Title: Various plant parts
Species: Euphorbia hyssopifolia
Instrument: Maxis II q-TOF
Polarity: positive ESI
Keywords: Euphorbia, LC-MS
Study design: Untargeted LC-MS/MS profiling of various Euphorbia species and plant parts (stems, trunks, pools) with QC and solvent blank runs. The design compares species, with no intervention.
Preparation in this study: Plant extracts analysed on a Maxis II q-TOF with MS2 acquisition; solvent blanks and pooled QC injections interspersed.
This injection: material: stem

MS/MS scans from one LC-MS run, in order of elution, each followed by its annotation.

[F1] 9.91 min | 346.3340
97.1011  1000 = C7H13+ / 329.3037  627 / 111.1174  602 = C8H15+ / 83.0864  466 = C6H11+ / 125.1321  465 = C9H17+ / 269.2849  211 = C18H37O+ (C2H7NO2 lost) / 330.3055  191 / 139.1476  162 = C10H19+ / 95.0861  126 = C7H11+ / 153.1638  93 = C11H21+ / 167.1795  92 = C12H23+ / 71.0850  85 = C5H11+ / 181.1996  83 / 85.1002  77 / 98.1066  74 / 155.1762  67 / 270.2864  60 / 311.2974  55 / 84.0896  53 / 169.1989  49 / 239.2405  44 / 81.0700  42 = C6H9+ / 251.2702  38 / 99.1172  38 / 112.1203  36 / 113.1331  35 / 127.1526  31 / 95.1058  29 / 313.2702  28 / 140.1534  28 / 109.0997  27 / 287.2884  27 / 187.1452  27 / 145.1017  27 / 154.1685  26 / 331.3040  26
Annotation: C20H44NO3+; most likely C20H40O3 as [M+NH4]+. No structure assigned.

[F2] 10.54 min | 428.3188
203.1792  1000 = C15H23+ / 145.1005  618 = C11H13+ / 147.1175  494 / 207.1375  450 = C13H19O2+ / 173.0954  373 = C12H13O+ / 109.1013  308 = C8H13+ / 107.0851  286 = C8H11+ / 191.1063  278 = C12H15O2+ / 95.0863  255 = C7H11+ / 135.1172  245 = C10H15+ / 161.1340  232 / 133.1013  232 = C10H13+ / 105.0700  225 = C8H9+ / 119.0860  203 = C9H11+ / 204.1835  200 / 269.1388  183 / 121.1010  165 / 145.0653  158 = C10H9O+ / 223.1155  158 / 409.3452  149 / 222.1124  133 = C12H16NO3+ / 201.1635  127 = C15H21+ / 426.3852  115 / 175.1483  108 = C13H19+ / 91.0552  99 = C7H7+ / 248.2113  97 / 195.0665  87 / 410.3505  83 / 208.1407  82 / 241.1302  79 / 187.1517  77 / 123.1154  74 / 159.1146  71 / 93.0724  67 / 163.1468  66 / 195.1204  65
Annotation: C27H42NO3+; most likely C27H38O3 as [M+NH4]+. No structure assigned.

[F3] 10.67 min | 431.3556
173.0969  1000 = C12H13O+ / 145.0657  259 = C10H9O+ / 145.1008  184 = C11H13+ / 203.1796  165 = C15H23+ / 174.1001  150 / 191.1078  102 = C12H15O2+ / 131.0489  95 = C9H7O+ / 119.0865  80 = C9H11+ / 204.1831  71 / 79.0551  69 = C6H7+ / 231.0991  50 / 131.0843  49 / 397.3415  48 / 117.0696  44 = C9H9+ / 109.1017  44 = C8H13+ / 158.0744  42 / 415.3538  42 / 95.0856  34 / 155.0849  31 / 147.1152  30 / 175.1107  30 / 146.1061  29 / 144.0575  29 / 146.0685  29 / 105.0716  26 / 413.3427  25 / 135.0809  24 / 205.1853  24 / 107.0852  22 / 149.1304  22 / 95.0515  21
Annotation: Ion formula probably C28H47O3+.

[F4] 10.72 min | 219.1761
109.1010  1000 = C8H13+ / 219.1742  359 = C15H23O+ precursor / 149.1333  178 / 163.1482  161 = C12H19+ (C3H4O lost) / 110.1068  102 / 95.0847  89 = C7H11+ / 123.1182  89 / 135.1247  73 / 121.1027  71 / 151.1146  56 / 81.0673  36 / 107.0859  34 / 105.0702  32 / 97.1080  23 / 144.0796  23 / 177.1320  22 / 202.1004  21 / 93.0686  20 / 147.0824  20 / 110.1289  20
Annotation: Composition C15H23O+; not identified further.
Possible structures for C15H22O [M+H]+ (probability): alpha-Sinensal, C=CC(C)=CCC=C(C)CCC=C(C)C=O, p=0.13; Muurolladie-3-One, CC1=CC2C(CC1=O)C(C)=CCC2C(C)C, p=0.06; other, p=0.81

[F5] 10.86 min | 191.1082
145.1008  1000 = C11H13+ (CH2O2 lost) / 173.0956  697 = C12H13O+ (H2O lost) / 191.1067  443 = C12H15O2+ precursor / 131.0488  282 = C9H7O+ (C3H8O lost) / 117.0697  279 = C9H9+ (C3H6O2 lost) / 145.0651  277 = C10H9O+ (C2H6O lost) / 105.0688  219 / 131.0851  160 = C10H11+ (C2H4O2 lost) / 107.0858  144 = C8H11+ (C4H4O2 lost) / 103.0542  135 = C8H7+ (C4H8O2 lost) / 155.0842  123 / 107.0536  117 / 91.0582  93 / 174.0991  90 / 130.0795  88 / 144.0562  87 / 129.0718  69 / 163.1087  67 / 135.0442  63 = C8H7O2+ (C4H8 lost) / 91.0541  60 = C7H7+ / 146.0685  49 / 115.0503  45 / 97.0282  42 = C5H5O2+ (C7H10 lost) / 119.0993  36 / 147.1177  36 / 116.0648  35 / 111.0507  34 / 109.0985  33 / 149.0633  30 / 149.1014  25 / 154.0777  25 / 81.0654  24 / 118.0733  23 / 121.0686  23 / 132.0896  23 / 163.0786  23
Annotation: Composition C12H15O2+; not identified further.

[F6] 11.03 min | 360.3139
343.2842  1000 = C20H39O4+ (NH3 lost) / 111.1174  896 = C8H15+ / 97.1018  887 = C7H13+ / 125.1327  585 = C9H17+ / 83.0862  478 = C6H11+ / 139.1485  213 = C10H19+ / 344.2873  192 / 283.2634  167 = C18H35O2+ (C2H7NO2 lost) / 153.1658  149 / 301.2725  125 / 325.3450  123 / 85.1003  118 = C6H13+ / 241.2554  89 / 84.0908  81 / 98.1069  77 / 181.1957  71 = C13H25+ / 112.1189  63 / 163.0729  58 / 223.2397  55 / 284.2620  50 / 167.1782  49 / 140.1538  43 / 99.1156  39 / 267.2648  38 / 126.1352  37 / 71.0866  35 / 127.1507  34 / 341.2998  33 / 281.2456  26 / 342.3029  26 / 186.1488  25 / 358.3714  23 / 326.3536  23 / 109.1014  22 / 213.2191  21 / 195.2197  21
Annotation: C20H42NO4+; most likely C20H38O4 as [M+NH4]+. No structure assigned.

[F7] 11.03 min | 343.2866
97.1010  1000 = C7H13+ / 240.2311  688 / 111.1175  684 = C8H15+ / 125.1323  521 = C9H17+ / 83.0867  427 / 85.1025  234 / 343.2858  224 = C20H39O4+ precursor / 284.2867  177 / 153.1709  165 / 89.0598  163 / 301.2766  123 / 139.1486  113 = C10H19+ / 181.1954  102 = C13H25+ / 71.0857  101 = C5H11+ / 327.2009  101 / 326.3093  95 / 98.1026  93 / 106.0882  88 / 121.1041  87 / 126.1327  76 / 326.0208  75 / 81.0726  66 / 98.9857  63 / 236.9172  61 / 88.0186  60 / 93.8969  60 / 283.2685  59 / 96.8867  57 / 125.1000  57 / 223.2373  56 / 167.1988  53 / 127.1516  52 / 163.0889  51 / 107.8812  48 / 170.0411  48 / 91.0222  48
Annotation: C20H39O4+; most likely C20H38O4 as [M+H]+. No structure assigned.

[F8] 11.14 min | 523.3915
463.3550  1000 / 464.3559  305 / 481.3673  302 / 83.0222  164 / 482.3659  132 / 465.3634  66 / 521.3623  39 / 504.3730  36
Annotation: Unassigned.

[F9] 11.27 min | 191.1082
145.1007  1000 = C11H13+ (CH2O2 lost) / 173.0954  470 = C12H13O+ (H2O lost) / 145.0665  343 / 117.0705  224 = C9H9+ (C3H6O2 lost) / 107.0866  168 = C8H11+ (C4H4O2 lost) / 146.1032  149 / 119.0835  134 / 130.0747  118 / 155.0841  95 / 131.0477  90 / 83.0490  84 = C5H7O+ / 147.1138  82 / 91.0541  75 = C7H7+ / 150.0647  74 / 174.1011  74 / 158.0766  67 / 144.0566  67 / 105.0698  60 = C8H9+ (C4H6O2 lost) / 163.1128  60 = C11H15O+ (CO lost) / 77.9724  46 / 105.0874  44 / 103.0555  43 / 133.0671  42 / 174.0565  41 / 149.0951  39 / 131.0796  38 / 115.0495  37 / 107.0466  34 / 130.1073  34 / 89.9293  32 / 111.0571  31 / 93.0705  30 / 131.0978  30 / 135.0627  30 / 175.1124  29 / 168.9413  25
Annotation: Composition C12H15O2+; not identified further. Possibly formed in the source.

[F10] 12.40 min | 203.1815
203.1796  1000 = C15H23+ precursor / 109.1005  249 = C8H13+ (C7H10 lost) / 147.1163  195 / 95.0858  161 = C7H11+ / 105.0706  67 = C8H9+ (C7H14 lost) / 161.1309  65 / 107.0859  60 = C8H11+ (C7H12 lost) / 133.1009  59 = C10H13+ (C5H10 lost) / 93.0703  50 = C7H9+ / 119.0854  48 = C9H11+ (C6H12 lost) / 123.1151  44 / 121.1010  31 / 81.0691  29 = C6H9+ / 110.1037  26 / 148.1232  23 / 162.1355  23 / 169.0846  21 / 175.1476  20 = C13H19+ (C2H4 lost) / 108.0902  18 / 83.0860  13 = C6H11+ / 131.0407  12 / 111.1198  10 / 135.1216  9 / 176.1607  9 / 107.8646  9 / 129.0414  9 / 167.8190  8 / 106.9745  8 / 160.1220  8 / 161.0944  8 / 106.9005  7 / 188.9652  7 / 180.0818  7 / 96.0939  7 / 112.0227  7 / 185.7734  7
Annotation: Composition C15H23+; not identified further. Possibly formed in the source.

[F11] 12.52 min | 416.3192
203.1791  1000 = C15H23+ / 149.1324  686 / 123.1168  470 = C9H15+ / 121.1009  462 / 273.2555  462 / 217.1948  437 = C16H25+ / 109.1006  435 = C8H13+ / 161.1322  367 = C12H17+ / 163.1475  359 = C12H19+ / 95.0861  350 = C7H11+ / 135.1166  279 = C10H15+ / 147.1165  232 / 191.1800  200 = C14H23+ / 83.0861  185 = C6H11+ / 177.1645  184 = C13H21+ / 204.1853  178 / 81.0709  176 = C6H9+ / 177.1278  158 = C12H17O+ / 189.1631  157 = C14H21+ / 107.0843  155 / 119.0864  142 = C9H11+ / 175.1477  138 = C13H19+ / 220.1757  119 / 137.1330  115 = C10H17+ / 150.1354  98 / 219.1734  88 / 133.1030  82 / 162.1341  82 / 133.0635  79 / 93.0715  72 / 274.2661  69 / 164.1507  68 / 355.3251  67 / 82.0755  66 / 175.1140  64 / 109.0656  55 = C7H9O+
Annotation: Composition C26H42NO3+; not identified further. Likely class: Prenol lipids.

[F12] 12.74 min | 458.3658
423.3245  1000 = C29H43O2+ (H2O + NH3 lost) / 165.0912  983 = C10H13O2+ / 425.3783  590 / 191.1790  374 = C14H23+ / 424.3283  364 / 137.1321  241 = C10H17+ / 205.1226  232 = C13H17O2+ / 231.1385  216 = C15H19O2+ / 149.1317  208 / 109.1012  186 = C8H13+ / 123.1178  181 = C9H15+ / 203.1791  180 = C15H23+ / 81.0705  177 = C6H9+ / 95.0856  166 = C7H11+ / 135.1168  143 = C10H15+ / 273.1833  142 / 205.1942  134 / 139.0394  133 = C7H7O3+ / 121.1013  125 / 443.3875  125 / 217.1955  121 = C16H25+ / 426.3789  118 / 166.0941  117 / 341.2475  116 = C23H33O2+ / 173.0958  106 = C12H13O+ / 163.1477  97 = C12H19+ / 191.1051  94 / 189.1634  94 = C14H21+ / 221.1902  81 = C15H25O+ / 219.1386  77 = C14H19O2+ / 299.1994  73 / 177.1637  73 = C13H21+ / 407.3633  69 / 235.2064  66 = C16H27O+ / 161.1335  66 = C12H17+ / 287.1995  63 = C19H27O2+
Annotation: C29H48NO3+; most likely C29H44O3 as [M+NH4]+. No structure assigned.
Possible structures for C29H44O3 [M+NH4]+ (probability): Vatiquinone, CC(C)=CCCC(C)=CCCC(C)=CCCC(C)(O)CCC1=C(C)C(=O)C(C)=C(C)C1=O, p=0.12; CC(C)=CCCC(C)=CCCC(C)=CCCC1(C)CCc2c(CO)c(O)c(C)c(C)c2O1, p=0.04; other, p=0.84

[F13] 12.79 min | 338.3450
338.3415  1000 = C22H44NO+ precursor / 321.3150  330 = C22H41O+ (NH3 lost) / 303.3034  188 / 97.1015  123 = C7H13+ / 135.1162  99 = C10H15+ / 111.1171  98 = C8H15+ / 83.0864  97 = C6H11+ / 114.0911  84 = C6H12NO+ / 95.0859  84 = C7H11+ / 109.1005  83 = C8H13+ / 322.3190  79 / 163.1481  76 = C12H19+ / 128.1068  74 = C7H14NO+ / 149.1326  68 / 156.1388  67 = C9H18NO+ / 100.0764  65 = C5H10NO+ / 121.1013  57 / 212.2004  57 = C13H26NO+ / 123.1169  54 = C9H15+ / 142.1222  52 = C8H16NO+ / 97.0645  52 = C6H9O+ / 125.0962  51 = C8H13O+ / 139.1124  47 = C9H15O+ / 111.0803  47 = C7H11O+ / 125.1332  45 = C9H17+ / 177.1632  45 = C13H21+ / 81.0709  44 = C6H9+ / 170.1545  44 = C10H20NO+ / 184.1704  41 = C11H22NO+ / 198.1838  41 / 226.2177  37 = C14H28NO+ / 137.1334  36 = C10H17+ / 153.1279  35 = C10H17O+ / 304.3085  34 / 240.2313  33 = C15H30NO+ (C7H14 lost) / 85.1016  33 = C6H13+
Annotation: Composition C22H44NO+; not identified further.

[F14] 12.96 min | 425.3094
167.0701  1000 = C9H11O3+ / 109.1010  607 = C8H13+ / 149.1324  429 / 165.0913  417 = C10H13O2+ / 137.1323  350 = C10H17+ / 81.0706  344 = C6H9+ / 95.0859  317 = C7H11+ / 425.3056  269 = C28H41O3+ precursor / 191.1792  246 = C14H23+ / 135.1165  228 = C10H15+ / 207.1002  210 / 123.1164  200 = C9H15+ / 163.1501  176 / 275.1658  172 = C17H23O3+ / 121.1009  167 / 259.2437  157 / 233.1172  151 = C14H17O3+ / 203.1796  149 = C15H23+ / 205.1956  146 = C15H25+ / 141.0545  140 = C7H9O3+ / 205.1212  136 / 217.1954  135 = C16H25+ / 215.1081  130 / 177.1634  119 = C13H21+ / 423.3241  119 / 168.0743  118 / 181.0850  108 / 219.1753  102 = C15H23O+ / 423.3573  99 / 233.1898  98 = C16H25O+ / 301.1790  97 = C19H25O3+ / 166.0950  92 / 189.1632  90 = C14H21+ / 271.2433  90 = C20H31+ / 147.1165  87 / 88.0755  84
Annotation: Composition C28H41O3+; not identified further.
Possible structures for C28H40O3 [M+H]+ (probability): COC1=CC(=O)C(C)=C(CC=C(C)CCC=C(C)CCC=C(C)CCC=C(C)C)C1=O, p=0.26; other, p=0.74

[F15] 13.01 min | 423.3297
165.0910  1000 = C10H13O2+ / 81.0711  334 / 149.1329  308 / 205.1228  287 = C13H17O2+ / 137.1320  269 = C10H17+ / 271.2411  251 = C20H31+ / 95.0855  241 = C7H11+ / 423.3276  240 = C29H43O2+ precursor / 149.0216  230 / 109.1020  226 = C8H13+ / 123.1162  222 = C9H15+ / 135.1161  202 = C10H15+ / 203.1779  195 / 121.1014  190 / 191.1808  174 / 166.0938  174 / 231.1374  173 = C15H19O2+ / 407.3656  170 / 167.0693  166 / 217.1957  156 = C16H25+ / 421.2675  122 / 147.1182  110 / 189.1650  107 = C14H21+ / 205.1954  103 = C15H25+ / 193.1938  96 / 285.2577  95 = C21H33+ / 107.0867  90 = C8H11+ / 161.1324  85 = C12H17+ / 219.1362  82 / 175.1488  80 = C13H19+ / 119.0849  75 = C9H11+ / 97.1011  73 = C7H13+ / 133.1022  72 = C10H13+ / 179.1065  71 = C11H15O2+ / 273.1847  70 = C18H25O2+ / 111.1169  69 = C8H15+
Annotation: Composition C29H43O2+; not identified further. Likely class: Prenol lipids.
Possible structures (probability): Vatiquinone, CC(C)=CCCC(C)=CCCC(C)=CCCC(C)(O)CCC1=C(C)C(=O)C(C)=C(C)C1=O as [M+H-H2O]+, p=0.30; CC(C)=CCCC(C)=CC=CC(C)=CCCC1(C)CCc2c(C)c(O)c(C)c(C)c2O1 as [M+H]+, p=0.10; other, p=0.60

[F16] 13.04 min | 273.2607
273.2585  1000 = C20H33+ precursor / 217.1955  351 = C16H25+ (C4H8 lost) / 149.1326  332 / 163.1478  264 = C12H19+ / 203.1821  250 / 121.1011  237 / 109.1011  205 = C8H13+ / 137.1320  205 = C10H17+ / 123.1175  185 = C9H15+ / 147.1175  179 / 135.1177  167 = C10H15+ / 107.0849  164 = C8H11+ / 95.0856  163 = C7H11+ / 189.1638  144 = C14H21+ (C6H12 lost) / 81.0715  142 / 177.1630  125 / 161.1295  96 / 119.0861  94 = C9H11+ / 83.0848  86 = C6H11+ / 255.1320  76 / 150.1332  74 / 93.0710  72 / 151.1491  65 = C11H19+ / 105.0711  63 / 191.1824  61 / 91.0536  60 = C7H7+ / 110.1057  57 / 255.2271  48 / 96.0900  37 / 97.1138  36 / 176.1555  34 / 137.0868  32 / 192.1897  32 / 125.1333  29 = C9H17+ / 128.0745  29 / 216.0298  29
Annotation: Composition C20H33+; not identified further.

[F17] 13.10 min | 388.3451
371.3154  1000 = C22H43O4+ (NH3 lost) / 97.1009  539 = C7H13+ / 111.1167  504 = C8H15+ / 125.1326  376 = C9H17+ / 372.3168  258 / 83.0863  214 = C6H11+ / 139.1492  151 = C10H19+ / 311.2932  132 / 153.1636  128 = C11H21+ / 181.1964  101 / 329.3058  97 = C20H41O3+ (C2H5NO lost) / 85.1016  91 = C6H13+ / 167.1792  79 = C12H23+ / 149.0238  66 / 251.2721  57 / 126.1352  49 / 113.1314  47 / 99.1157  44 / 112.1182  42 / 312.2941  40 / 155.1790  40 / 98.1044  37 / 195.2117  35 / 169.1954  33 / 371.3842  27 / 330.3144  24 / 373.3198  24 / 209.2266  24 / 269.2831  21
Annotation: Composition C22H46NO4+; not identified further.

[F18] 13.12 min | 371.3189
97.1018  1000 = C7H13+ / 111.1167  831 = C8H15+ / 83.0854  612 = C6H11+ / 125.1319  343 = C9H17+ / 371.3136  335 = C22H43O4+ precursor / 153.1642  199 = C11H21+ / 139.1487  173 = C10H19+ / 98.1038  129 / 181.1968  111 / 311.2935  104 = C20H39O2+ (C2H4O2 lost) / 84.0931  87 / 329.3056  86 = C20H41O3+ (C2H2O lost) / 251.2685  74 / 71.0884  69 / 112.1197  67 / 85.1028  66 / 167.1767  66 / 269.2847  59 = C18H37O+ / 113.1329  57 = C8H17+ / 99.1169  54 = C7H15+ / 95.0872  53 / 268.2627  51 / 195.2060  46 / 81.0696  45 = C6H9+ / 369.4310  43 / 126.1326  40 / 149.1323  31 / 72.0099  27 / 182.9919  26 / 145.0996  22 / 123.1147  21
Annotation: C22H43O4+; most likely C22H42O4 as [M+H]+. No structure assigned.
